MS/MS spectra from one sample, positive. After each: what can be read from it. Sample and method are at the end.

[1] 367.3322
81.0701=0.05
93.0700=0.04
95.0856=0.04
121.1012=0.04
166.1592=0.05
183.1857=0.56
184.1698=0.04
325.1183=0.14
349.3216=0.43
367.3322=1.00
Ion formula probably C22H43N2O2+. It comes off at 9.6 min.
Peaks: 367.3322 = precursor; 349.3216 = C22H41N2O+; 184.1698 = C11H22NO+; 183.1857 = C11H23N2+; 166.1592 = C11H20N+; 121.1012 = C9H13+; 95.0856 = C7H11+; 93.0700 = C7H9+; 81.0701 = C6H9+

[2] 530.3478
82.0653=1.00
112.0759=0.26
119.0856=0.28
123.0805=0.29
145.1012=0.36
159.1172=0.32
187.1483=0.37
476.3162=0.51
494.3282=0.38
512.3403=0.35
Composition C31H48NO6+; not identified further. It comes off at 9.0 min.
Peaks: 494.3282 = C31H44NO4+; 476.3162 = C31H42NO3+; 187.1483 = C14H19+; 159.1172 = C12H15+; 145.1012 = C11H13+; 123.0805 = C8H11O+; 119.0856 = C9H11+; 112.0759 = C6H10NO+; 82.0653 = C5H8N+

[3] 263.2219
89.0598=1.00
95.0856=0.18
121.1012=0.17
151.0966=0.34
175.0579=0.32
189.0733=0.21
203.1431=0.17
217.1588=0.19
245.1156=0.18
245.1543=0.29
C14H31O4+; most likely C14H30O4 as [M+H]+. No structure assigned. Likely class: Organooxygen compounds. It comes off at 9.7 min.
Chance of each structure for C14H30O4 [M+H]+: 2-[2-(2-octoxyethoxy)ethoxy]ethanol, CCCCCCCCOCCOCCOCCO (0.18); other (0.82)
Peaks: 151.0966 = C6H15O4+; 121.1012 = C9H13+; 95.0856 = C7H11+

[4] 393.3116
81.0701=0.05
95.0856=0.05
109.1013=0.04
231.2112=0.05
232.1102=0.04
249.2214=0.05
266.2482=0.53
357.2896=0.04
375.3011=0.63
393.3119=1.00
Composition C23H41N2O3+; not identified further. It comes off at 8.7 min.
Peaks: 393.3119 = precursor; 375.3011 = C23H39N2O2+; 357.2896 = C23H37N2O+; 266.2482 = C17H32NO+; 249.2214 = C17H29O+; 231.2112 = C17H27+; 109.1013 = C8H13+; 95.0856 = C7H11+; 81.0701 = C6H9+

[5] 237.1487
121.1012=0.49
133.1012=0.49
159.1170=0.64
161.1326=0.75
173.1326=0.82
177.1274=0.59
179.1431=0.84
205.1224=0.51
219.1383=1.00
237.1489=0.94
Level 3: related to the [M+H]+ ion of a known compound, CC1=C(CCC(C)CC(=O)O)C2(C)CCCC(C)(C)C2C(=O)C1, with -C6H12 (-84.0939 Da). Likely C14H20O3, observed as [M+H]+. The link is tentative. It comes off at 9.6 min.
Peaks: 237.1489 = precursor; 219.1383 = C14H19O2+; 179.1431 = C12H19O+; 177.1274 = C12H17O+; 173.1326 = C13H17+; 161.1326 = C12H17+; 159.1170 = C12H15+; 133.1012 = C10H13+; 121.1012 = C9H13+

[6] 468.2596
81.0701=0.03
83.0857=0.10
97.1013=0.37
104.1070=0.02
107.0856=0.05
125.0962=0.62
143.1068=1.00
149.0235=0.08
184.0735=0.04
Ion formula probably C24H38NO8+. It comes off at 9.7 min.
Peaks: 149.0235 = C8H5O3+; 143.1068 = C8H15O2+; 125.0962 = C8H13O+; 107.0856 = C8H11+; 97.1013 = C7H13+; 83.0857 = C6H11+

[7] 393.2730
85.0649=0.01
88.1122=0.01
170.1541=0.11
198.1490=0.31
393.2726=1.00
Composition C20H38N2NaO4+; not identified further. This ion alone may not settle the call. It comes off at 8.8 min.
Peaks: 393.2726 = precursor; 198.1490 = C11H20NO2+; 170.1541 = C10H20NO+

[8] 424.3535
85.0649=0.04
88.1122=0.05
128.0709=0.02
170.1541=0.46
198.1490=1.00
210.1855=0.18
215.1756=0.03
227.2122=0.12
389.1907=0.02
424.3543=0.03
Composition C24H46N3O3+; not identified further. It comes off at 9.0 min.
Peaks: 424.3543 = precursor; 227.2122 = C13H27N2O+; 210.1855 = C13H24NO+; 198.1490 = C11H20NO2+; 170.1541 = C10H20NO+; 88.1122 = C5H14N+; 85.0649 = C5H9O+

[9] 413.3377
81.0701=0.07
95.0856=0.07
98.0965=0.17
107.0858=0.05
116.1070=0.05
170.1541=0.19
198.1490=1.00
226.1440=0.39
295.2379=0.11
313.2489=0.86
Composition C23H45N2O4+; not identified further. It comes off at 9.2 min.
Peaks: 313.2489 = C17H33N2O3+; 295.2379 = C17H31N2O2+; 226.1440 = C12H20NO3+; 198.1490 = C11H20NO2+; 170.1541 = C10H20NO+; 116.1070 = C6H14NO+; 107.0858 = C8H11+; 98.0965 = C6H12N+; 95.0856 = C7H11+; 81.0701 = C6H9+

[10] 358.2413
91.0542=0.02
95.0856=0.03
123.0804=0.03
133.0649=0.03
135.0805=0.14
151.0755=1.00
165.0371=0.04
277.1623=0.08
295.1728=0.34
Best formula C19H35NO3S as [M+H]+; not identified further. It comes off at 9.4 min.
Peaks: 295.1728 = C17H27O2S+; 277.1623 = C17H25OS+; 151.0755 = C9H11O2+; 135.0805 = C9H11O+

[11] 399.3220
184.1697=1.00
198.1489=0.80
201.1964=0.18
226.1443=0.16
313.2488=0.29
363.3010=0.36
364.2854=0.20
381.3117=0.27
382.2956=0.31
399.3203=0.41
C22H43N2O4+; most likely C22H42N2O4 as [M+H]+. No structure assigned. It comes off at 8.5 min.
Peaks: 399.3203 = precursor; 382.2956 = C22H40NO4+; 381.3117 = C22H41N2O3+; 364.2854 = C22H38NO3+; 363.3010 = C22H39N2O2+; 313.2488 = C17H33N2O3+; 226.1443 = C12H20NO3+; 201.1964 = C11H25N2O+; 198.1489 = C11H20NO2+; 184.1697 = C11H22NO+

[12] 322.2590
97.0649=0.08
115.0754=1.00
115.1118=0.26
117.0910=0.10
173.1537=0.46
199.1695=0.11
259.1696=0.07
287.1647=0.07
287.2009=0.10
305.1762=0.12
C16H36NO5+; most likely C16H32O5 as [M+NH4]+. No structure assigned. It comes off at 9.6 min.
Peaks: 173.1537 = C10H21O2+; 117.0910 = C6H13O2+; 115.1118 = C7H15O+; 115.0754 = C6H11O2+; 97.0649 = C6H9O+

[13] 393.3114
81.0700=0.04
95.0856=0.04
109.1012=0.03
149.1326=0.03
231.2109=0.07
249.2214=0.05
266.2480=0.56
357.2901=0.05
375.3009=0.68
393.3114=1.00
Composition C23H41N2O3+; not identified further. It comes off at 9.0 min.
Peaks: 393.3114 = precursor; 375.3009 = C23H39N2O2+; 357.2901 = C23H37N2O+; 266.2480 = C17H32NO+; 249.2214 = C17H29O+; 231.2109 = C17H27+; 149.1326 = C11H17+; 109.1012 = C8H13+; 95.0856 = C7H11+; 81.0700 = C6H9+

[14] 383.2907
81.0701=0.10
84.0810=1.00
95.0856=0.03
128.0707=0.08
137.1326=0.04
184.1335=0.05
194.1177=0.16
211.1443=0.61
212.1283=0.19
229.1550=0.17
Ion formula probably C21H39N2O4+. It comes off at 8.6 min.
Peaks: 229.1550 = C11H21N2O3+; 212.1283 = C11H18NO3+; 211.1443 = C11H19N2O2+; 194.1177 = C11H16NO2+; 184.1335 = C10H18NO2+; 137.1326 = C10H17+; 128.0707 = C6H10NO2+; 84.0810 = C5H10N+; 81.0701 = C6H9+

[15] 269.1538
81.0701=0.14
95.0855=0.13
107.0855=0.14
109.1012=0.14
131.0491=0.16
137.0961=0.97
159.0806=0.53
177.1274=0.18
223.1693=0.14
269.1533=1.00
Ion formula probably C18H21O2+. It comes off at 9.7 min.
Peaks: 269.1533 = precursor; 177.1274 = C12H17O+; 159.0806 = C11H11O+; 137.0961 = C9H13O+; 131.0491 = C9H7O+; 109.1012 = C8H13+; 107.0855 = C8H11+; 95.0855 = C7H11+; 81.0701 = C6H9+

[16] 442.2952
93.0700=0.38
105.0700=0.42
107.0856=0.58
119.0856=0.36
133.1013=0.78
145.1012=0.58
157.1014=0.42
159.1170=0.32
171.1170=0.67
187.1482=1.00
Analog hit: Iloprost | CC#CCC(C)C(O)C=CC1C(O)CC2CC(=CCCCC(=O)O)CC21 | [M+H-H2O]+ | delta +99.0684 | +C5H9NO. That gives C27H40NO4+. The link is tentative. It comes off at 9.5 min.
Peaks: 171.1170 = C13H15+; 159.1170 = C12H15+; 157.1014 = C12H13+; 145.1012 = C11H13+; 133.1013 = C10H13+; 119.0856 = C9H11+; 107.0856 = C8H11+; 105.0700 = C8H9+; 93.0700 = C7H9+

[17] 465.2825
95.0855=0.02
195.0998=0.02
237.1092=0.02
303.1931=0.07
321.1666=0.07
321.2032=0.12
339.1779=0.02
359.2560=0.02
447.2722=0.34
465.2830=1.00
C24H42NaO7+; most likely C24H42O7 as [M+Na]+. No structure assigned. It comes off at 9.7 min.
Peaks: 465.2830 = precursor; 447.2722 = C24H40NaO6+; 359.2560 = C21H36NaO3+; 339.1779 = C16H28NaO6+; 321.2032 = C17H30NaO4+; 321.1666 = C16H26NaO5+; 303.1931 = C17H28NaO3+; 237.1092 = C11H18NaO4+; 195.0998 = C9H16NaO3+; 95.0855 = C7H11+

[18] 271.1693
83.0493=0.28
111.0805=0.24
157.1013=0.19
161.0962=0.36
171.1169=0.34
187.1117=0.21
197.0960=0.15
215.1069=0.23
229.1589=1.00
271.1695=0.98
Composition C18H23O2+; not identified further. It comes off at 9.3 min.
Peaks: 271.1695 = precursor; 229.1589 = C16H21O+; 215.1069 = C14H15O2+; 197.0960 = C14H13O+; 187.1117 = C13H15O+; 171.1169 = C13H15+; 161.0962 = C11H13O+; 157.1013 = C12H13+; 111.0805 = C7H11O+; 83.0493 = C5H7O+

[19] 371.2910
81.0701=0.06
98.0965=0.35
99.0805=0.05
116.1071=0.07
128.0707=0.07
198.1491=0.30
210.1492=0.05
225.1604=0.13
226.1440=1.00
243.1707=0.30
Composition C20H39N2O4+; not identified further. It comes off at 8.7 min.
Peaks: 243.1707 = C12H23N2O3+; 226.1440 = C12H20NO3+; 225.1604 = C12H21N2O2+; 210.1492 = C12H20NO2+; 198.1491 = C11H20NO2+; 128.0707 = C6H10NO2+; 116.1071 = C6H14NO+; 99.0805 = C6H11O+; 98.0965 = C6H12N+; 81.0701 = C6H9+

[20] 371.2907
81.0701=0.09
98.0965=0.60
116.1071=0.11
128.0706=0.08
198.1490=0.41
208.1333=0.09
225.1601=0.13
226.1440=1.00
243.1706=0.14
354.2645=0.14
Composition C20H39N2O4+; not identified further. It comes off at 9.2 min.
Peaks: 354.2645 = C20H36NO4+; 243.1706 = C12H23N2O3+; 226.1440 = C12H20NO3+; 225.1601 = C12H21N2O2+; 198.1490 = C11H20NO2+; 128.0706 = C6H10NO2+; 116.1071 = C6H14NO+; 98.0965 = C6H12N+; 81.0701 = C6H9+

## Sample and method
Source given for the study: environmental samples
Acquired on: Q Exactive
Study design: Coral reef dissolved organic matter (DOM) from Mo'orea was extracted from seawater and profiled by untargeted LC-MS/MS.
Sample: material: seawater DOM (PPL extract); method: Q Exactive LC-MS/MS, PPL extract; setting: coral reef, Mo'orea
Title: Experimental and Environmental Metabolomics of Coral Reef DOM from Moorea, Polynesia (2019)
